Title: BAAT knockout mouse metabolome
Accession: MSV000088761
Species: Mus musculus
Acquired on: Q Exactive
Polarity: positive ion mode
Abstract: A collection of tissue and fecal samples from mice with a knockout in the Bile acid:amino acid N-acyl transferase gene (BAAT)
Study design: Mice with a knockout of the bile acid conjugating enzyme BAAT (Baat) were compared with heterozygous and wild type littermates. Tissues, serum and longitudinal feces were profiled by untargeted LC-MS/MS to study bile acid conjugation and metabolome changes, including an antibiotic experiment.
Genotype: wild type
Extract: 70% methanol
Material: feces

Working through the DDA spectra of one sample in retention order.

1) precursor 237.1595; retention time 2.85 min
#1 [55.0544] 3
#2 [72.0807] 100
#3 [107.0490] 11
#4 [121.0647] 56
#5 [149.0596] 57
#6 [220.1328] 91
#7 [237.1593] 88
C13H21N2O2+; most likely C13H20N2O2 as [M+H]+. No structure assigned. Class: Benzene and substituted derivatives.
Peak assignments: 237.1593 C13H21N2O2+ (precursor); 220.1328 C13H18NO2+ (NH3 lost); 149.0596 C9H9O2+ (C4H12N2 lost); 121.0647 C8H9O+; 107.0490 C7H7O+; 72.0807 C4H10N+
Ranked candidates for C13H20N2O2 [M+H]+: 10% N-(4-aminobutyl)-3-(2-hydroxyphenyl)propanamide, NCCCCNC(=O)CCc1ccccc1O; 8% N-(4-aminobutyl)-3-(4-hydroxyphenyl)propanimidic acid, NCCCCNC(=O)CCc1ccc(O)cc1; 3% NCCCCNC(=O)CCc1cccc(O)c1 (in silico); 79% none of these

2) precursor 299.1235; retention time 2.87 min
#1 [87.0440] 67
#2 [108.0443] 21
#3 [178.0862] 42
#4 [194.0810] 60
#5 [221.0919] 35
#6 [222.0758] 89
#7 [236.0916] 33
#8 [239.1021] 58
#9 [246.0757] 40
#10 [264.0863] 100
Ion formula C13H19N2O6+; adduct and structure open.
Peak assignments: 264.0863 C13H14NO5+ (H2O + NH3 lost); 246.0757 C13H12NO4+ (2 H2O + NH3 lost); 239.1021 C11H15N2O4+ (C2H4O2 lost); 236.0916 C12H14NO4+ (CH5NO2 lost); 222.0758 C11H12NO4+ (C2H7NO2 lost); 221.0919 C11H13N2O3+ (C2H6O3 lost); 194.0810 C10H12NO3+; 178.0862 C10H12NO2+; 108.0443 C6H6NO+; 87.0440 C4H7O2+

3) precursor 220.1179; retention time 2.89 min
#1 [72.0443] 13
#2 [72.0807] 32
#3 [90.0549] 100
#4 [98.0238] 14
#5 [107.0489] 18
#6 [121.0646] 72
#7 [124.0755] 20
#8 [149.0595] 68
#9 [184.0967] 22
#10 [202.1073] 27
Level 3: C9H17NO5 | [M+H]+ | pantothenic acid or isomer | CC(C)(CO)C(O)C(=O)NCCC(=O)O. Class: Organic oxygen compounds > Organooxygen compounds.
Peak assignments: 202.1073 C9H16NO4+ (H2O lost); 184.0967 C9H14NO3+ (2 H2O lost); 124.0755 C7H10NO+ (C2H8O4 lost); 98.0238 C4H4NO2+; 90.0549 C3H8NO2+; 72.0443 C3H6NO+

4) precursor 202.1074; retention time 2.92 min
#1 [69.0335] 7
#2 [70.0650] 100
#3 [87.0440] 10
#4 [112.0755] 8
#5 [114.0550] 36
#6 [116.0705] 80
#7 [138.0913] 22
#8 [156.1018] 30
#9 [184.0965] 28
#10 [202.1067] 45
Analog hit: 3-hydroxybutyroyl 2-aminopentanoic acid | CCCC(NC(=O)CC(C)O)C(=O)O | [M+H]+ | delta -2.0157 | -H2. So [M+H]+ of C9H15NO4. Likely change: two fewer hydrogens (one more ring or double bond). The formula is firmer than the structure. Co-elutes with 3, which gives this ion as a fragment: possibly formed in the source.
Peak assignments: 202.1067 C9H16NO4+ (precursor); 184.0965 C9H14NO3+ (H2O lost); 156.1018 C8H14NO2+ (CH2O2 lost); 138.0913 C8H12NO+ (CH2O2 + H2O lost); 116.0705 C5H10NO2+ (C4H6O2 lost); 114.0550 C5H8NO2+ (C4H8O2 lost); 87.0440 C4H7O2+; 70.0650 C4H8N+; 69.0335 C4H5O+

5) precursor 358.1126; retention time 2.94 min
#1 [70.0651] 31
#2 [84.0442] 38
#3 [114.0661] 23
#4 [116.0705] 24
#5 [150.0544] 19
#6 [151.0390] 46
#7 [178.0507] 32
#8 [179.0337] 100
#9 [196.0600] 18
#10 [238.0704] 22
Ion formula C15H20NO9+; adduct and structure open. Class: Carboxylic acids and derivatives.
Peak assignments: 238.0704 C11H12NO5+; 196.0600 C9H10NO4+; 179.0337 C9H7O4+; 151.0390 C8H7O3+; 150.0544 C8H8NO2+; 116.0705 C5H10NO2+; 84.0442 C4H6NO+; 70.0651 C4H8N+

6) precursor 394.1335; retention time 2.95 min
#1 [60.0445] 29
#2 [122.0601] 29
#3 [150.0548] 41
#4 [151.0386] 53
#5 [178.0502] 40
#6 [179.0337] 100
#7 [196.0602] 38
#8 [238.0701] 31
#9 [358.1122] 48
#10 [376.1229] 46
Ion formula C15H24NO11+; adduct and structure open.
Peak assignments: 376.1229 C15H22NO10+ (H2O lost); 358.1122 C15H20NO9+ (2 H2O lost); 196.0602 C9H10NO4+; 179.0337 C9H7O4+; 178.0502 C9H8NO3+; 151.0386 C8H7O3+; 150.0548 C8H8NO2+; 122.0601 C7H8NO+; 60.0445 C2H6NO+

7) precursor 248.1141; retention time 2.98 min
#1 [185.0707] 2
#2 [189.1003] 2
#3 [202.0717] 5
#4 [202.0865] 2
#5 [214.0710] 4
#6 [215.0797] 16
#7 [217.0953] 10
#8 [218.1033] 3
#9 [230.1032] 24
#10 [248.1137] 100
C11H14N5O2+; most likely C11H13N5O2 as [M+H]+. No structure assigned.
Peak assignments: 248.1137 C11H14N5O2+ (precursor); 230.1032 C11H12N5O+ (H2O lost); 218.1033 C10H12N5O+ (CH2O lost); 217.0953 C10H11N5O+•; 215.0797 C10H9N5O+•; 202.0717 C9H8N5O+ (C2H6O lost)
Ranked candidates for C11H13N5O2 [M+H]+: 17% CC(CO)c1cn2c3nc[nH]c3c(=O)n(C)c2n1 (in silico); 83% none of these

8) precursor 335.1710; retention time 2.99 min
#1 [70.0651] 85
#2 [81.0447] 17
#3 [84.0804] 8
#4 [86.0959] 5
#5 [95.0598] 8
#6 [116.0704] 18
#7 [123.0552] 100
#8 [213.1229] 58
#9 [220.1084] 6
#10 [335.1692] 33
C16H23N4O4+; most likely C16H22N4O4 as [M+H]+. No structure assigned. Class: Carboxylic acids and derivatives.
Peak assignments: 335.1692 C16H23N4O4+ (precursor); 220.1084 C11H14N3O2+; 213.1229 C10H17N2O3+; 123.0552 C6H7N2O+; 116.0704 C5H10NO2+; 95.0598 C5H7N2+; 86.0959 C5H12N+; 84.0804 C5H10N+; 81.0447 C4H5N2+; 70.0651 C4H8N+
Ranked candidates for C16H22N4O4 [M+H]+: 22% O=C(O)C1CCCN1C(=O)C1CCCN1C(=O)CCc1cnc[nH]1 (in silico); 78% none of these

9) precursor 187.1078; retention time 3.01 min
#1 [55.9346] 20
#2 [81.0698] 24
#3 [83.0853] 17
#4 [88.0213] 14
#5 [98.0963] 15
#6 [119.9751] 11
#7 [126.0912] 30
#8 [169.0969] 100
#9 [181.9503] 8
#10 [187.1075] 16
C8H15N2O3+; most likely C8H14N2O3 as [M+H]+. No structure assigned.
Peak assignments: 187.1075 C8H15N2O3+ (precursor); 169.0969 C8H13N2O2+ (H2O lost); 126.0912 C7H12NO+ (CH3NO2 lost); 98.0963 C6H12N+ (C2H3NO3 lost); 83.0853 C6H11+; 81.0698 C6H9+
Ranked candidates for C8H14N2O3 [M+H]+: 35% 4-(5-methyl-2-oxoimidazolidin-4-yl)butanoic acid, CC1NC(=O)NC1CCCC(=O)O; 4% 5-(2-oxoimidazolidin-4-yl)pentanoic acid, O=C(O)CCCCC1CNC(=O)N1; 61% none of these

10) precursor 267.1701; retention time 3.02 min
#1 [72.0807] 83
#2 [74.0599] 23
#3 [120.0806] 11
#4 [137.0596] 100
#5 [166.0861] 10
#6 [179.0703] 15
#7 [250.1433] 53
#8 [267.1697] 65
Ion formula C14H23N2O3+; adduct and structure open. Class: Phenols.
Peak assignments: 267.1697 C14H23N2O3+ (precursor); 250.1433 C14H20NO3+ (NH3 lost); 179.0703 C10H11O3+ (C4H12N2 lost); 166.0861 C9H12NO2+; 137.0596 C8H9O2+; 120.0806 C8H10N+; 74.0599 C3H8NO+; 72.0807 C4H10N+

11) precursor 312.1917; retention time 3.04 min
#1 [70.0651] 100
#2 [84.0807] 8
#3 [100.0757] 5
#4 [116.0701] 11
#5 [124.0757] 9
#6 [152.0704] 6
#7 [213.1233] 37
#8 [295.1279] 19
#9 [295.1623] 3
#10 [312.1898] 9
C15H26N3O4+; most likely C15H25N3O4 as [M+H]+. No structure assigned.
Peak assignments: 312.1898 C15H26N3O4+ (precursor); 213.1233 C10H17N2O3+ (C5H9NO lost); 152.0704 C8H10NO2+; 124.0757 C7H10NO+; 116.0701 C5H10NO2+; 100.0757 C5H10NO+; 84.0807 C5H10N+; 70.0651 C4H8N+
Ranked candidates for C15H25N3O4 [M+H]+: 16% NCCCCC(=O)N1CCCC1C(=O)N1CCCC1C(=O)O (in silico); 8% Val-pro-pro, CC(C)C(N)C(=O)N1CCCC1C(=O)N1CCCC1C(=O)O; 76% none of these

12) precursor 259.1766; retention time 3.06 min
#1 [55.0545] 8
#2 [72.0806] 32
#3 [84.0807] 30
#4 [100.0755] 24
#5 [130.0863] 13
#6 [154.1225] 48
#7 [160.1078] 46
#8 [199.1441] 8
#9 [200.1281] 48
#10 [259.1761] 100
C11H23N4O3+; most likely C11H22N4O3 as [M+H]+. No structure assigned. Class: Carboxylic acids and derivatives.
Peak assignments: 259.1761 C11H23N4O3+ (precursor); 200.1281 C10H18NO3+ (CH5N3 lost); 199.1441 C10H19N2O2+ (CH4N2O lost); 160.1078 C6H14N3O2+ (C5H9NO lost); 154.1225 C9H16NO+; 130.0863 C6H12NO2+; 100.0755 C5H10NO+; 84.0807 C5H10N+; 72.0806 C4H10N+; 55.0545 C4H7+
Ranked candidates for C11H22N4O3 [M+H]+: 18% CC(C)C(NC(=O)CCCCNC(=N)N)C(=O)O (in silico); 4% 5-[5-(diaminomethylideneamino)pentanoylamino]pentanoic acid, NC(N)=NCCCCC(=O)NCCCCC(=O)O; 78% none of these

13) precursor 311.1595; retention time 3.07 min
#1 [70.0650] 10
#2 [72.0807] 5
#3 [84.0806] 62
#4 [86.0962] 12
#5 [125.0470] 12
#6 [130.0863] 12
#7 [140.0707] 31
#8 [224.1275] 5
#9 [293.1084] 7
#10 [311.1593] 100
C15H23N2O5+; most likely C15H22N2O5 as [M+H]+. No structure assigned. Class: Carboxylic acids and derivatives.
Peak assignments: 311.1593 C15H23N2O5+ (precursor); 224.1275 C12H18NO3+ (C3H5NO2 lost); 140.0707 C7H10NO2+; 130.0863 C6H12NO2+; 125.0470 C6H7NO2+•; 86.0962 C5H12N+; 84.0806 C5H10N+; 72.0807 C4H10N+; 70.0650 C4H8N+
Ranked candidates for C15H22N2O5 [M+H]+: 7% COc1cn(CCCCC(NC(C)=O)C(=O)O)c(C)cc1=O (in silico); 3% CCc1c(O)c(=O)ccn1CCCCC(NC(C)=O)C(=O)O (in silico); 90% none of these

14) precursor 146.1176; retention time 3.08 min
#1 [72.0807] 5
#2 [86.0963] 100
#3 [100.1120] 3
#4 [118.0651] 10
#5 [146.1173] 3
Ion formula C7H16NO2+; adduct and structure open. Class: Carboxylic acids and derivatives.
Peak assignments: 146.1173 C7H16NO2+ (precursor); 86.0963 C5H12N+ (C2H4O2 lost); 72.0807 C4H10N+ (C3H6O2 lost)

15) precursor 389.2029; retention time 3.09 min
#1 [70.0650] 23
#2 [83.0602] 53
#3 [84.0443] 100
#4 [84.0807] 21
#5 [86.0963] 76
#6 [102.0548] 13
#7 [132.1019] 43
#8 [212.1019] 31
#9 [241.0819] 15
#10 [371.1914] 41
C16H29N4O7+; most likely C16H28N4O7 as [M+H]+. No structure assigned. Class: Carboxylic acids and derivatives.
Peak assignments: 371.1914 C16H27N4O6+ (H2O lost); 241.0819 C10H13N2O5+; 212.1019 C9H14N3O3+; 132.1019 C6H14NO2+; 102.0548 C4H8NO2+; 86.0963 C5H12N+; 84.0807 C5H10N+; 84.0443 C4H6NO+; 83.0602 C4H7N2+; 70.0650 C4H8N+
Ranked candidates for C16H28N4O7 [M+H]+: 34% Gln-Glu-Leu, CC(C)CC(NC(=O)C(CCC(=O)O)NC(=O)C(N)CCC(N)=O)C(=O)O; 9% Gln-Glu-Ile, CCC(C)C(NC(=O)C(CCC(=O)O)NC(=O)C(N)CCC(N)=O)C(=O)O; 8% Glu-Gln-Leu, CC(C)CC(NC(=O)C(CCC(N)=O)NC(=O)C(N)CCC(=O)O)C(=O)O; 49% none of these

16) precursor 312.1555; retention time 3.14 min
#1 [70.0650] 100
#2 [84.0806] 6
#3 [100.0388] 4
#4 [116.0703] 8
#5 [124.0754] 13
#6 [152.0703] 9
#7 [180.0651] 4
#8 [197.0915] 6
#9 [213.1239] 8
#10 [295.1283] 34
C14H22N3O5+; most likely C14H21N3O5 as [M+H]+. No structure assigned. Class: Carboxylic acids and derivatives.
Peak assignments: 295.1283 C14H19N2O5+ (NH3 lost); 213.1239 C10H17N2O3+ (C4H5NO2 lost); 197.0915 C9H13N2O3+; 152.0703 C8H10NO2+; 124.0754 C7H10NO+; 116.0703 C5H10NO2+; 84.0806 C5H10N+; 70.0650 C4H8N+
Ranked candidates for C14H21N3O5 [M+H]+: 21% NC(=O)CCC(=O)N1CCCC1C(=O)N1CCCC1C(=O)O (in silico); 79% none of these

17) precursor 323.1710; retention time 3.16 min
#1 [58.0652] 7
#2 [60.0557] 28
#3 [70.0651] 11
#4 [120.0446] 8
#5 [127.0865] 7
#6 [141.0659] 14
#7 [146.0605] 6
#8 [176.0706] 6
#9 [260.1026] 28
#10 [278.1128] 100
Ion formula C15H23N4O4+; adduct and structure open.
Peak assignments: 278.1128 C13H16N3O4+ (C2H7N lost); 260.1026 C13H14N3O3+ (C2H9NO lost); 176.0706 C10H10NO2+; 146.0605 C9H8NO+; 141.0659 C6H9N2O2+; 127.0865 C6H11N2O+; 120.0446 C7H6NO+; 70.0651 C4H8N+; 58.0652 C3H8N+

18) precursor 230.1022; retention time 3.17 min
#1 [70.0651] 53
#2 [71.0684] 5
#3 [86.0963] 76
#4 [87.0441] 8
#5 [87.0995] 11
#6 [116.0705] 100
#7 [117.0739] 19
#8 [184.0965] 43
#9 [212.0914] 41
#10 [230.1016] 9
C10H16NO5+; most likely C10H15NO5 as [M+H]+. No structure assigned. Class: Carboxylic acids and derivatives.
Peak assignments: 230.1016 C10H16NO5+ (precursor); 212.0914 C10H14NO4+ (H2O lost); 184.0965 C9H14NO3+ (CH2O2 lost); 116.0705 C5H10NO2+; 87.0441 C4H7O2+; 86.0963 C5H12N+; 70.0651 C4H8N+
Ranked candidates for C10H15NO5 [M+H]+: 16% 1-(4-carboxybutanoyl)pyrrolidine-2-carboxylic acid, O=C(O)CCCC(=O)N1CCCC1C(=O)O; 16% CC(CC(=O)O)C(=O)N1CCCC1C(=O)O; 16% 1-[(3R)-3-carboxybutanoyl]pyrrolidine-2-carboxylic acid, CC(CC(=O)N1CCCC1C(=O)O)C(=O)O; 52% none of these

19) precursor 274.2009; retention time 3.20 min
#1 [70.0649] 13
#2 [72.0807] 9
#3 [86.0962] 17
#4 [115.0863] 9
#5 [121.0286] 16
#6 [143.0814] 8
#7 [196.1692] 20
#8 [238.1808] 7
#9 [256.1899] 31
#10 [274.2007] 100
C14H28NO4+; most likely C14H27NO4 as [M+H]+. No structure assigned.
Peak assignments: 274.2007 C14H28NO4+ (precursor); 256.1899 C14H26NO3+ (H2O lost); 196.1692 C12H22NO+ (C2H6O3 lost); 121.0286 C7H5O2+; 86.0962 C5H12N+; 72.0807 C4H10N+; 70.0649 C4H8N+

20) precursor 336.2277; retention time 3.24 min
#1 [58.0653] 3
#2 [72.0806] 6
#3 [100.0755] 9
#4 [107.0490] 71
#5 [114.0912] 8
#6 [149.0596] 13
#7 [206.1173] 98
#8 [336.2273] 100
C18H30N3O3+; most likely C18H29N3O3 as [M+H]+. No structure assigned. Class: Phenols.
Peak assignments: 336.2273 C18H30N3O3+ (precursor); 206.1173 C12H16NO2+; 149.0596 C9H9O2+; 114.0912 C6H12NO+; 107.0490 C7H7O+; 100.0755 C5H10NO+; 72.0806 C4H10N+
Ranked candidates for C18H29N3O3 [M+H]+: 20% CC(=O)NCCCCNCCCNC(=O)CCc1ccc(O)cc1 (in silico); 3% CC(=O)NCCCNCCCCNC(=O)CCc1ccc(O)cc1 (in silico); 77% none of these

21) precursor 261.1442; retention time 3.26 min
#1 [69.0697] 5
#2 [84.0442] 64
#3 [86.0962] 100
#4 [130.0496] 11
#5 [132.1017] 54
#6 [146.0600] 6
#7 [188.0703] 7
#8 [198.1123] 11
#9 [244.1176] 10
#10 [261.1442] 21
C11H20N2O5, seen as [M+H]+. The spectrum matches gamma-Glutamylleucine, CC(C)CC(N=C(O)CCC(N)C(=O)O)C(=O)O (MSI level 2). A positional isomer or stereoisomer could give the same spectrum. (Carboxylic acids and derivatives).
Peak assignments: 261.1442 C11H21N2O5+ (precursor); 244.1176 C11H18NO5+ (NH3 lost); 198.1123 C10H16NO3+ (CH5NO2 lost); 132.1017 C6H14NO2+; 130.0496 C5H8NO3+; 86.0962 C5H12N+; 84.0442 C4H6NO+

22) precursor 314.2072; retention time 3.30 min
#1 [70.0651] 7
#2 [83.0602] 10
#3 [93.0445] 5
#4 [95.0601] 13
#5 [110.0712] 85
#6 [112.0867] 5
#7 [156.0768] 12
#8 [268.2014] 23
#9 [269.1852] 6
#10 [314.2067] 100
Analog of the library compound (CCCCCCCCC(=O)NC(Cc1c[nH]cn1)C(=O)O); mass difference +18.0106, +H2O. That gives C15H28N3O4+. Probably water added: a hydrated form, or a less dehydrated ion of the same compound; the site is not known. The scaffold is a hypothesis.
Peak assignments: 314.2067 C15H28N3O4+ (precursor); 269.1852 C14H25N2O3+ (CH3NO lost); 268.2014 C14H26N3O2+ (CH2O2 lost); 156.0768 C6H10N3O2+; 112.0867 C5H10N3+; 110.0712 C5H8N3+; 95.0601 C5H7N2+; 93.0445 C5H5N2+; 83.0602 C4H7N2+; 70.0651 C4H8N+

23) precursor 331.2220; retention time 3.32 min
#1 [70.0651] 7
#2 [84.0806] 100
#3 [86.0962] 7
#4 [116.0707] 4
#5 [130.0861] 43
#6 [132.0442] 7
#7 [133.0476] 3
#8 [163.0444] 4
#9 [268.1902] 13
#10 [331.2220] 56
C16H31N2O5+; most likely C16H30N2O5 as [M+H]+. No structure assigned. Class: Carboxylic acids and derivatives.
Peak assignments: 331.2220 C16H31N2O5+ (precursor); 268.1902 C15H26NO3+ (CH5NO2 lost); 132.0442 C8H6NO+; 130.0861 C6H12NO2+; 86.0962 C5H12N+; 84.0806 C5H10N+; 70.0651 C4H8N+
Ranked candidates for C16H30N2O5 [M+H]+: 12% NC(CCCCNC(=O)CCCCCCCCC(=O)O)C(=O)O (in silico); 7% NCCCCC(NC(=O)CCCCCCCCC(=O)O)C(=O)O (in silico); 81% none of these

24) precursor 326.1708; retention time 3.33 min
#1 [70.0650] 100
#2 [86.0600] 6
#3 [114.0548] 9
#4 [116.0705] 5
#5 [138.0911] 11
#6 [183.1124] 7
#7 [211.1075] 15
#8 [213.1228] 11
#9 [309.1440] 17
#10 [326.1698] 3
C15H24N3O5+; most likely C15H23N3O5 as [M+H]+. No structure assigned.
Peak assignments: 326.1698 C15H24N3O5+ (precursor); 309.1440 C15H21N2O5+ (NH3 lost); 213.1228 C10H17N2O3+; 211.1075 C10H15N2O3+; 183.1124 C9H15N2O2+; 138.0911 C8H12NO+; 116.0705 C5H10NO2+; 114.0548 C5H8NO2+; 86.0600 C4H8NO+; 70.0650 C4H8N+

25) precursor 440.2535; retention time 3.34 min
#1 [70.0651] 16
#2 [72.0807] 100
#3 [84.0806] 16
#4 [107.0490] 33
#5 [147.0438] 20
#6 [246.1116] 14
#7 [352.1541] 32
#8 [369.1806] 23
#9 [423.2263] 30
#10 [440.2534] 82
Level 4: C25H34N3O4+.
Peak assignments: 440.2534 C25H34N3O4+ (precursor); 423.2263 C25H31N2O4+ (NH3 lost); 369.1806 C21H25N2O4+ (C4H9N lost); 352.1541 C21H22NO4+ (C4H12N2 lost); 246.1116 C14H16NO3+; 147.0438 C9H7O2+; 107.0490 C7H7O+; 84.0806 C5H10N+; 72.0807 C4H10N+; 70.0651 C4H8N+

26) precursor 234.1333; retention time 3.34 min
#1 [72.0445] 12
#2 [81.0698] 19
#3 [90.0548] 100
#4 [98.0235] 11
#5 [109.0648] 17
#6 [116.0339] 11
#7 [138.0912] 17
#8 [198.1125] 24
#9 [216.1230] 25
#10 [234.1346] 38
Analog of pantothenic acid (CC(C)(CO)C(O)C(=O)NCCC(=O)O); mass difference +14.0157, +CH2. Ion C10H20NO5+, neutral C10H19NO5. Reads as one more CH2 (methylated form or homolog). The formula is firmer than the structure.
Peak assignments: 234.1346 C10H20NO5+ (precursor); 216.1230 C10H18NO4+ (H2O lost); 198.1125 C10H16NO3+ (2 H2O lost); 138.0912 C8H12NO+ (C2H8O4 lost); 116.0339 C4H6NO3+; 109.0648 C7H9O+; 98.0235 C4H4NO2+; 90.0548 C3H8NO2+; 81.0698 C6H9+; 72.0445 C3H6NO+

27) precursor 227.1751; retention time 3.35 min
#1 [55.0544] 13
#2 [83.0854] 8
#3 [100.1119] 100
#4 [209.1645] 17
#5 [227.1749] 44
Ion formula C12H23N2O2+; adduct and structure open.
Peak assignments: 227.1749 C12H23N2O2+ (precursor); 209.1645 C12H21N2O+ (H2O lost); 100.1119 C6H14N+; 83.0854 C6H11+; 55.0544 C4H7+

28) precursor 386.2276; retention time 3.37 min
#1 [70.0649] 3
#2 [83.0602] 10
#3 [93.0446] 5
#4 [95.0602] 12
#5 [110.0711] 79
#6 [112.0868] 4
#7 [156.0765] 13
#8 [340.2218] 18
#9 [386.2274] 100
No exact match. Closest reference: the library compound, CCCCCC(C)NC(Cc1cnc[nH]1)C(=O)O ([M+H]+ 254.1863), shifted by +132.0423 (+C5H8O4). Likely C18H31N3O6, observed as [M+H]+. The formula is firmer than the structure.
Peak assignments: 386.2274 C18H32N3O6+ (precursor); 340.2218 C17H30N3O4+ (CH2O2 lost); 156.0765 C6H10N3O2+; 112.0868 C5H10N3+; 110.0711 C5H8N3+; 95.0602 C5H7N2+; 93.0446 C5H5N2+; 83.0602 C4H7N2+

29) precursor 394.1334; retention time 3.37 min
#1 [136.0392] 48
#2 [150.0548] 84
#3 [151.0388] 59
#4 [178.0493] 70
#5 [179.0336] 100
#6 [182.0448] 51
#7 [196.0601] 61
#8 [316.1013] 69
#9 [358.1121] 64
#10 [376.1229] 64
Ion formula C15H24NO11+; adduct and structure open.
Peak assignments: 376.1229 C15H22NO10+ (H2O lost); 358.1121 C15H20NO9+ (2 H2O lost); 316.1013 C13H18NO8+ (C2H6O3 lost); 196.0601 C9H10NO4+; 182.0448 C8H8NO4+; 179.0336 C9H7O4+; 178.0493 C9H8NO3+; 151.0388 C8H7O3+; 150.0548 C8H8NO2+; 136.0392 C7H6NO2+

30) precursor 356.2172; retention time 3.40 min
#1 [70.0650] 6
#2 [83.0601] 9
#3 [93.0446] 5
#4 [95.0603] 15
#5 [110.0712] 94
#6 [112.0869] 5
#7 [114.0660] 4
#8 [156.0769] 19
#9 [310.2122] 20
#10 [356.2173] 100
C17H30N3O5+; most likely C17H29N3O5 as [M+H]+. No structure assigned. Class: Carboxylic acids and derivatives.
Peak assignments: 356.2173 C17H30N3O5+ (precursor); 310.2122 C16H28N3O3+ (CH2O2 lost); 156.0769 C6H10N3O2+; 112.0869 C5H10N3+; 110.0712 C5H8N3+; 95.0603 C5H7N2+; 93.0446 C5H5N2+; 83.0601 C4H7N2+; 70.0650 C4H8N+

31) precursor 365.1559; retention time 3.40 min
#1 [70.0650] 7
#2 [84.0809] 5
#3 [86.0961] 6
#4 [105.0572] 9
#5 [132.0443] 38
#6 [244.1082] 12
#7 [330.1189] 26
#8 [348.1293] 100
Ion formula C15H21N6O5+; adduct and structure open.
Peak assignments: 348.1293 C15H18N5O5+ (NH3 lost); 330.1189 C15H16N5O4+ (H2O + NH3 lost); 244.1082 C13H14N3O2+; 132.0443 C8H6NO+; 86.0961 C5H12N+; 84.0809 C5H10N+; 70.0650 C4H8N+

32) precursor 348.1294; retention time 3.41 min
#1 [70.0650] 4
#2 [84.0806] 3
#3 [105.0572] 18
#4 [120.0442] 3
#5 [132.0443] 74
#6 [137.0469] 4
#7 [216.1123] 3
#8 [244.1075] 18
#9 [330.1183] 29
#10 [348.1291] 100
Ion formula C15H18N5O5+; adduct and structure open. This ion alone may not settle the call.
Peak assignments: 348.1291 C15H18N5O5+ (precursor); 330.1183 C15H16N5O4+ (H2O lost); 244.1075 C13H14N3O2+; 216.1123 C12H14N3O+; 132.0443 C8H6NO+; 105.0572 C7H7N+•; 70.0650 C4H8N+

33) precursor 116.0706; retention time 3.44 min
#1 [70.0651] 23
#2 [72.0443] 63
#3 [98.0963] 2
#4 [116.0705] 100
Ion formula C5H10NO2+; adduct and structure open.
Peak assignments: 116.0705 C5H10NO2+ (precursor); 72.0443 C3H6NO+ (C2H4O lost); 70.0651 C4H8N+ (CH2O2 lost)

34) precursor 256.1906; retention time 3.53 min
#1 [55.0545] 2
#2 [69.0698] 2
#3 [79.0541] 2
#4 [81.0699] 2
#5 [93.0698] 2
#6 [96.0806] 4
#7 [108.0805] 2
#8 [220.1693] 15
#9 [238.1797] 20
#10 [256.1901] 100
Ion formula C14H26NO3+; adduct and structure open.
Peak assignments: 256.1901 C14H26NO3+ (precursor); 238.1797 C14H24NO2+ (H2O lost); 220.1693 C14H22NO+ (2 H2O lost); 108.0805 C7H10N+; 96.0806 C6H10N+; 93.0698 C7H9+; 81.0699 C6H9+; 79.0541 C6H7+; 69.0698 C5H9+; 55.0545 C4H7+

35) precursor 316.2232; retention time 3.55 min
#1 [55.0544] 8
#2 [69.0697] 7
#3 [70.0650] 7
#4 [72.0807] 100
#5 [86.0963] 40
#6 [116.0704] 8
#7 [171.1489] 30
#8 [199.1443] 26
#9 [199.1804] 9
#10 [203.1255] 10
C15H30N3O4+; most likely C15H29N3O4 as [M+H]+. No structure assigned.
Peak assignments: 199.1804 C11H23N2O+; 199.1443 C10H19N2O2+; 171.1489 C9H19N2O+; 116.0704 C5H10NO2+; 86.0963 C5H12N+; 72.0807 C4H10N+; 70.0650 C4H8N+; 69.0697 C5H9+; 55.0544 C4H7+

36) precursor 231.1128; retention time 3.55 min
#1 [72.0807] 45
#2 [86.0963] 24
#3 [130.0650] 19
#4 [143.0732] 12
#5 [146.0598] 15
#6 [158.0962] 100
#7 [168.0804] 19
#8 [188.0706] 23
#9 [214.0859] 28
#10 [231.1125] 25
Tentative: Tetrahydroharman-3-carboxylic acid (C13H14N2O2, [M+H]+), CC1NC(C(=O)O)Cc2c1[nH]c1ccccc21, or a close isomer. (Alkaloids and derivatives > Harmala alkaloids).
Peak assignments: 231.1125 C13H15N2O2+ (precursor); 214.0859 C13H12NO2+ (NH3 lost); 188.0706 C11H10NO2+ (C2H5N lost); 168.0804 C12H10N+ (CH5NO2 lost); 158.0962 C11H12N+ (C2H3NO2 lost); 146.0598 C9H8NO+ (C4H7NO lost); 143.0732 C10H9N+•; 130.0650 C9H8N+

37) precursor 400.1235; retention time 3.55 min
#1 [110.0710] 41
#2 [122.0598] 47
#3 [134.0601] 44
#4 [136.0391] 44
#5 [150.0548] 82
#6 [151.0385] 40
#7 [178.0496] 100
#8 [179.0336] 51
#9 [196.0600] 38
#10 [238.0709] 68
Ion formula C17H22NO10+; adduct and structure open.
Peak assignments: 238.0709 C11H12NO5+; 196.0600 C9H10NO4+; 179.0336 C9H7O4+; 178.0496 C9H8NO3+; 151.0385 C8H7O3+; 150.0548 C8H8NO2+; 136.0391 C7H6NO2+; 134.0601 C8H8NO+; 122.0598 C7H8NO+

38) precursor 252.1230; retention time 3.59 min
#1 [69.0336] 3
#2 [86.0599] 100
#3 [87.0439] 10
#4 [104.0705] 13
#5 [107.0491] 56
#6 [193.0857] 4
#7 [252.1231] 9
C13H18NO4+; most likely C13H17NO4 as [M+H]+. No structure assigned. Class: Carboxylic acids and derivatives.
Peak assignments: 252.1231 C13H18NO4+ (precursor); 107.0491 C7H7O+; 104.0705 C4H10NO2+; 87.0439 C4H7O2+; 86.0599 C4H8NO+
Ranked candidates for C13H17NO4 [M+H]+: 21% O=C(O)CCCNC(=O)CCc1ccc(O)cc1 (in silico); 79% none of these
